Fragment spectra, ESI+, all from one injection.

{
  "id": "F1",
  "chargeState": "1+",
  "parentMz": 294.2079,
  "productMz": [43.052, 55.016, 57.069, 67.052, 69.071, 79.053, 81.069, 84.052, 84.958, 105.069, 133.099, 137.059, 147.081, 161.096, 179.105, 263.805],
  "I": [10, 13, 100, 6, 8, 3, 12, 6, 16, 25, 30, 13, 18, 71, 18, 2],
  "annotation": ["", "", "C4H9+", "", "", "", "C6H9+", "", "", "C8H9+ (loss of C9H19NO3)", "C10H13+ (loss of C7H15NO3)", "C8H9O2+ (loss of C9H19NO)", "", "", "C11H15O2+ (loss of C6H13NO)", ""]
}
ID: Composition C17H28NO3+; not identified further. This ion alone may not settle the call. Confidence 0.95. Retention 456 s.

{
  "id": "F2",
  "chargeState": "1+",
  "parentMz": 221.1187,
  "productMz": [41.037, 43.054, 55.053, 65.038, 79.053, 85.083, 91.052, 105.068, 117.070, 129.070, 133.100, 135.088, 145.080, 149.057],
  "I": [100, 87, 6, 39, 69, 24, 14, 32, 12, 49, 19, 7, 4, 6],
  "annotation": ["C3H5+ (loss of C10H12O3)", "C3H7+ (loss of C10H10O3)", "", "C5H5+ (loss of C8H12O3)", "C6H7+ (loss of C7H10O3)", "", "", "C8H9+ (loss of C5H8O3)", "C9H9+ (loss of C4H8O3)", "", "C10H13+ (loss of C3H4O3)", "", "", ""]
}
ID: Composition C13H17O3+; not identified further. Confidence 0.93. Retention 457 s.
Ranked candidates for C13H16O3 [M+H]+: Cicloxilic acid, O=C(O)C1CCCCC1(O)c1ccccc1: 19% | Ethyl 2-benzylacetoacetate, CCOC(=O)C(Cc1ccccc1)C(C)=O: 10% | not listed: 71%

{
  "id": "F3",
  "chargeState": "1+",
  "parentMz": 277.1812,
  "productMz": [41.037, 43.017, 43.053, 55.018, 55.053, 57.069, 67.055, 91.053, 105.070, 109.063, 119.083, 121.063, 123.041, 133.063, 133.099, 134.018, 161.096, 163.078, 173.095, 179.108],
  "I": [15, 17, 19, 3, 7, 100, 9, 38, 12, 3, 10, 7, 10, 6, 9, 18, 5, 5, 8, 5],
  "annotation": ["", "C2H3O+", "C3H7+", "", "C4H7+", "C4H9+", "C5H7+", "C7H7+ (loss of C10H18O3)", "C8H9+ (loss of C9H16O3)", "", "", "C8H9O+ (loss of C9H16O2)", "", "C9H9O+ (loss of C8H16O2)", "C10H13+ (loss of C7H12O3)", "", "C11H13O+ (loss of C6H12O2)", "", "C12H13O+ (loss of C5H12O2)", ""]
}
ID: Composition C17H25O3+; not identified further. Confidence 0.95. Retention 458 s.

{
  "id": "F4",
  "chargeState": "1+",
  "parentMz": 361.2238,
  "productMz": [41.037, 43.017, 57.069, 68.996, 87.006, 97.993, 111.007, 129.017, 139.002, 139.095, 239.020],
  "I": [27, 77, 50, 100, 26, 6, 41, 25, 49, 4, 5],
  "annotation": ["", "C2H3O+", "C4H9+", "C3HO2+", "", "", "C5H3O3+", "C5H5O4+", "", "", ""]
}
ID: Likely formula C18H32O7 ([M+H]+, ion C18H33O7+). Class: Carboxylic acids and derivatives. Confidence 0.91. Retention 467 s.
Ranked candidates for C18H32O7 [M+H]+: Tributyl citrate, CCCCOC(=O)CC(O)(CC(=O)OCCCC)C(=O)OCCCC: 26% | tris(2-methylpropyl) 2-hydroxypropane-1,2,3-tricarboxylate, CC(C)COC(=O)CC(O)(CC(=O)OCC(C)C)C(=O)OCC(C)C: 5% | 5-hexoxy-3-hexoxycarbonyl-3-hydroxy-5-oxopentanoic acid, CCCCCCOC(=O)CC(O)(CC(=O)O)C(=O)OCCCCCC: 3% | not listed: 66%

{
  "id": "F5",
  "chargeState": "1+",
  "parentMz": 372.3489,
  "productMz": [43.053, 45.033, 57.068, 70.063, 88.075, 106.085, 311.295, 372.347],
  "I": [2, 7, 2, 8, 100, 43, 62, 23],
  "annotation": ["", "C2H5O+", "", "", "C4H10NO+", "C4H12NO2+", "", "precursor"]
}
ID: Likely formula C22H45NO3 ([M+H]+, ion C22H46NO3+). Class: Fatty Acyls. Confidence 0.99. Retention 485 s.
Ranked candidates for C22H45NO3 [M+H]+: N,N-bis(2-hydroxyethyl)octadecanamide, CCCCCCCCCCCCCCCCCC(=O)N(CCO)CCO: 28% | 2-(2-hydroxyethylamino)ethyl octadecanoate, CCCCCCCCCCCCCCCCCC(=O)OCCNCCO: 24% | not listed: 48%

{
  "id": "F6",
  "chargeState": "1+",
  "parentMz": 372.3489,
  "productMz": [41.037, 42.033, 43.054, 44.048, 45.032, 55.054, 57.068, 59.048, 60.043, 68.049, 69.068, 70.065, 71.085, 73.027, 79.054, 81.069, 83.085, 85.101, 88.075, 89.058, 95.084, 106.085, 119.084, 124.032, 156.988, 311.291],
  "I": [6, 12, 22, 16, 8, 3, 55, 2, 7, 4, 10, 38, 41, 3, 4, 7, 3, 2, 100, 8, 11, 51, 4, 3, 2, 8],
  "annotation": ["", "C2H4N+", "C3H7+", "C2H6N+", "", "", "", "", "", "C4H6N+", "", "C4H8N+", "C5H11+", "", "C6H7+", "C6H9+", "", "", "C4H10NO+", "", "", "C4H12NO2+", "", "", "", "C20H39O2+ (loss of C2H7NO)"]
}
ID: Likely formula C22H45NO3 ([M+H]+, ion C22H46NO3+). Class: Fatty Acyls. Confidence 0.99. Retention 488 s.
Ranked candidates for C22H45NO3 [M+H]+: N,N-bis(2-hydroxyethyl)octadecanamide, CCCCCCCCCCCCCCCCCC(=O)N(CCO)CCO: 24% | not listed: 76%

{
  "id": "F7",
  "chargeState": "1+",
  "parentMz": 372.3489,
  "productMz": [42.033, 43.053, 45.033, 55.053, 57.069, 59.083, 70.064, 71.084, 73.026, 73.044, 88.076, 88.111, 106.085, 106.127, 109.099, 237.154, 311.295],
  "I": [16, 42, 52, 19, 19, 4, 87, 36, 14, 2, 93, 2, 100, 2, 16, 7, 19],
  "annotation": ["C2H4N+", "C3H7+", "C2H5O+", "C4H7+", "C4H9+", "", "C4H8N+", "C5H11+", "", "", "C4H10NO+", "", "C4H12NO2+", "", "", "", ""]
}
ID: Likely formula C22H45NO3 ([M+H]+, ion C22H46NO3+). Class: Fatty Acyls. Confidence 0.97. Retention 489 s.
Ranked candidates for C22H45NO3 [M+H]+: N,N-bis(2-hydroxyethyl)octadecanamide, CCCCCCCCCCCCCCCCCC(=O)N(CCO)CCO: 24% | not listed: 76%

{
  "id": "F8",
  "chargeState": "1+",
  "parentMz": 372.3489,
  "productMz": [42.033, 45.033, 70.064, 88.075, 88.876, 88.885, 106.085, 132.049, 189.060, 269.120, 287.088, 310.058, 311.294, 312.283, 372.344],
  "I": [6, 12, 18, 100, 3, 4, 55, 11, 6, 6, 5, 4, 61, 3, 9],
  "annotation": ["", "C2H5O+", "C4H8N+", "C4H10NO+", "", "", "C4H12NO2+", "", "", "", "", "", "C20H39O2+ (loss of C2H7NO)", "", "precursor"]
}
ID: Likely formula C22H45NO3 ([M+H]+, ion C22H46NO3+). Confidence 0.96. Retention 491 s.
Ranked candidates for C22H45NO3 [M+H]+: N,N-bis(2-hydroxyethyl)octadecanamide, CCCCCCCCCCCCCCCCCC(=O)N(CCO)CCO: 28% | 2-(2-hydroxyethylamino)ethyl octadecanoate, CCCCCCCCCCCCCCCCCC(=O)OCCNCCO: 24% | not listed: 48%

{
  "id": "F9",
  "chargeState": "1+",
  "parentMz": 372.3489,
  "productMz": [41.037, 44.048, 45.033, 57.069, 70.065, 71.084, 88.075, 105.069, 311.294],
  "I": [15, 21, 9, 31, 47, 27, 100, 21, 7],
  "annotation": ["", "C2H6N+", "C2H5O+", "C4H9+", "C4H8N+", "C5H11+", "C4H10NO+", "C8H9+", ""]
}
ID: Likely formula C22H45NO3 ([M+H]+, ion C22H46NO3+). Confidence 0.97. Retention 491 s.
Ranked candidates for C22H45NO3 [M+H]+: N,N-bis(2-hydroxyethyl)octadecanamide, CCCCCCCCCCCCCCCCCC(=O)N(CCO)CCO: 24% | not listed: 76%

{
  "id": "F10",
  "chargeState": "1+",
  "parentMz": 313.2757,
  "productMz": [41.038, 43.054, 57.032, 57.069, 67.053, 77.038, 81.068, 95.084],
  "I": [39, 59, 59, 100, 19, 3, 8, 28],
  "annotation": ["C3H5+", "C3H7+", "C3H5O+", "C4H9+", "", "", "", "C7H11+"]
}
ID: Composition C19H37O3+; not identified further. Confidence 0.99. Retention 505 s.

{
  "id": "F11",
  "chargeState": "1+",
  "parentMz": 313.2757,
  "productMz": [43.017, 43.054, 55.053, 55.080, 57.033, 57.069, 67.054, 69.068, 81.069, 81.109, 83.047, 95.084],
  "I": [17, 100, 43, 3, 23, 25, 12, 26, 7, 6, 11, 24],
  "annotation": ["C2H3O+", "C3H7+", "C4H7+", "", "C3H5O+", "C4H9+", "C5H7+", "", "C6H9+", "", "", "C7H11+"]
}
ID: Composition C19H37O3+; not identified further. Confidence 0.99. Retention 506 s.

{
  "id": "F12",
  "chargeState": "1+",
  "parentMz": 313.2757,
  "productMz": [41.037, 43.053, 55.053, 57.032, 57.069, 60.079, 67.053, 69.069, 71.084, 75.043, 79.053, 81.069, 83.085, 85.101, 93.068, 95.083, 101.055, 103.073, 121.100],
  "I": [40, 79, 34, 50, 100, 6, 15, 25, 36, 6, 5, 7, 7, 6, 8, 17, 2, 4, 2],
  "annotation": ["C3H5+", "C3H7+", "", "C3H5O+", "C4H9+", "", "C5H7+", "C5H9+", "C5H11+", "", "C6H7+", "C6H9+", "C6H11+", "C6H13+", "", "", "", "", "C9H13+ (loss of C10H24O3)"]
}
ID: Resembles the [M+H-H2O]+ spectrum of MG 18:1 (m/z 339.2894); the precursor differs by -C2H2. Ion formula C19H37O3+. The scaffold is a hypothesis. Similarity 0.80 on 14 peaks. Retention 511 s.

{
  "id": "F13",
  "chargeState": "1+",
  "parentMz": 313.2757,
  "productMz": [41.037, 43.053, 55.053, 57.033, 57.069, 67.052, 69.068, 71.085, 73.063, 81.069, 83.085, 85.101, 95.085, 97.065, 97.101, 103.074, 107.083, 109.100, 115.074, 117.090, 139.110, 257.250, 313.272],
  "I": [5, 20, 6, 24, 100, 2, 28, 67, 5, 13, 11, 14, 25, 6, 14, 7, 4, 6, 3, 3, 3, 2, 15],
  "annotation": ["", "C3H7+", "C4H7+", "C3H5O+", "C4H9+", "", "", "C5H11+", "", "C6H9+", "C6H11+", "C6H13+", "C7H11+", "C6H9O+", "C7H13+", "C5H11O2+", "", "C8H13+", "", "", "", "", "precursor"]
}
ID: Composition C19H37O3+; not identified further. Class: Glycerolipids. Confidence 1.00. Retention 513 s.

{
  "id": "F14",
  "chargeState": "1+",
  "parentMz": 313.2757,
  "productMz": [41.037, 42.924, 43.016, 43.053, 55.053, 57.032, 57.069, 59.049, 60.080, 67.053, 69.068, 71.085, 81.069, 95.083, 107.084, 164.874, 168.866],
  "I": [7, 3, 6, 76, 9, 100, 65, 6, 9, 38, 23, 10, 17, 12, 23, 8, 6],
  "annotation": ["C3H5+", "", "", "C3H7+", "C4H7+", "C3H5O+", "C4H9+", "C3H7O+", "", "", "", "C5H11+", "C6H9+", "", "", "", ""]
}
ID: Composition C19H37O3+; not identified further. Confidence 0.99. Retention 513 s.

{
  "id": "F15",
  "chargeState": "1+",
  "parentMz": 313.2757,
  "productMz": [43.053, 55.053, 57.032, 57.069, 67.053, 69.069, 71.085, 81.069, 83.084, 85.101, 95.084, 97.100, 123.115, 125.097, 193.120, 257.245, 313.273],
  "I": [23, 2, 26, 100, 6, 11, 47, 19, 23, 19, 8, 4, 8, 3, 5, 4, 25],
  "annotation": ["C3H7+", "", "", "C4H9+", "C5H7+", "C5H9+", "C5H11+", "C6H9+", "", "C6H13+", "", "", "", "", "", "C16H33O2+ (loss of C3H4O)", "precursor"]
}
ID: Composition C19H37O3+; not identified further. Class: Glycerolipids. Confidence 1.00. Retention 514 s.

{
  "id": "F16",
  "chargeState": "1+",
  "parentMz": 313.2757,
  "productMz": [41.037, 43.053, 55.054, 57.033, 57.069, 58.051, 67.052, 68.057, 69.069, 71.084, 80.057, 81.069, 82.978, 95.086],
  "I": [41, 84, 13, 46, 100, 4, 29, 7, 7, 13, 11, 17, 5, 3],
  "annotation": ["C3H5+", "C3H7+", "C4H7+", "C3H5O+", "C4H9+", "", "", "", "C5H9+", "C5H11+", "", "C6H9+", "", ""]
}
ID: Composition C19H37O3+; not identified further. Confidence 0.99. Retention 514 s.

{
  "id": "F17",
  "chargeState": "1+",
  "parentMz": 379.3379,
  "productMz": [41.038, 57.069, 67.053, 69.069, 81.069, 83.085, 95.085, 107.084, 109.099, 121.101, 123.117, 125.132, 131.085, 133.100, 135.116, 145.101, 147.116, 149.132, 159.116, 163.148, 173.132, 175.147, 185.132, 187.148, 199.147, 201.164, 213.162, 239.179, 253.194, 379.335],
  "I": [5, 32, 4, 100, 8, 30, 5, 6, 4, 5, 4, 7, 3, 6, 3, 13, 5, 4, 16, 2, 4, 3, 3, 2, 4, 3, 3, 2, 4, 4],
  "annotation": ["C3H5+", "C4H9+", "", "C5H9+", "C6H9+", "C6H11+", "C7H11+", "C8H11+", "", "C9H13+", "", "C9H17+", "", "C10H13+", "", "C11H13+", "C11H15+", "C11H17+", "C12H15+", "", "", "", "", "", "C15H19+ (loss of C13H24)", "", "", "", "C19H25+ (loss of C9H18)", "precursor"]
}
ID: Composition C28H43+; not identified further. Class: Steroids and steroid derivatives. Confidence 1.00. Retention 519 s.
Ranked candidates: Ergosterol, CC(C)C(C)C=CC(C)C1CCC2C3=CC=C4CC(O)CCC4(C)C3CCC21C as [M+H-H2O]+: 26% | CC(C)C(C)C=CC(C)C1CCC2C3C(O)C=C4CC(O)CCC4(C)C3CCC12C as [M+H-2H2O]+: 8% | CC1=C(C=CC2=CCCC3(C)C2CCC3C(C)C=CC(C)C(C)C)CC(O)CC1 as [M+H-H2O]+: 4% | ergosta-7,22-diene-3beta,6beta-diol, CC(C)C(C)C=CC(C)C1CCC2C3=CC(O)C4CC(O)CCC4(C)C3CCC21C as [M+H-2H2O]+: 3% | not listed: 59%

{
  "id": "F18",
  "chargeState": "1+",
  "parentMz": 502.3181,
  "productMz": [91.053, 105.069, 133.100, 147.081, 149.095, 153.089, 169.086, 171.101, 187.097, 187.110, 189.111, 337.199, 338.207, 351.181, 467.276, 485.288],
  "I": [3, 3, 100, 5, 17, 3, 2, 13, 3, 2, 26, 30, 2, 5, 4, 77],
  "annotation": ["C7H7+", "C8H9+", "C10H13+", "", "C10H13O+", "", "", "C9H15O3+", "", "", "C9H17O4+", "", "", "", "", "C29H41O6+ (loss of NH3)"]
}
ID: C29H40O6, [M+NH4]+: CCCc1ccc(C2OC(C(O)CO)C3OC(c4ccc(CCC)cc4)OC(CCC)C3O2)cc1 or an isomer (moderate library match). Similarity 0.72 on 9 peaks. Retention 520 s.

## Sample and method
Sample origin: Aspergillus parvulus
Instrument: 6545 Q-TOF LC/MS
Setting: agar plate screening
Medium: malt extract autolysate agar
Strain: IBT 22039
Dataset: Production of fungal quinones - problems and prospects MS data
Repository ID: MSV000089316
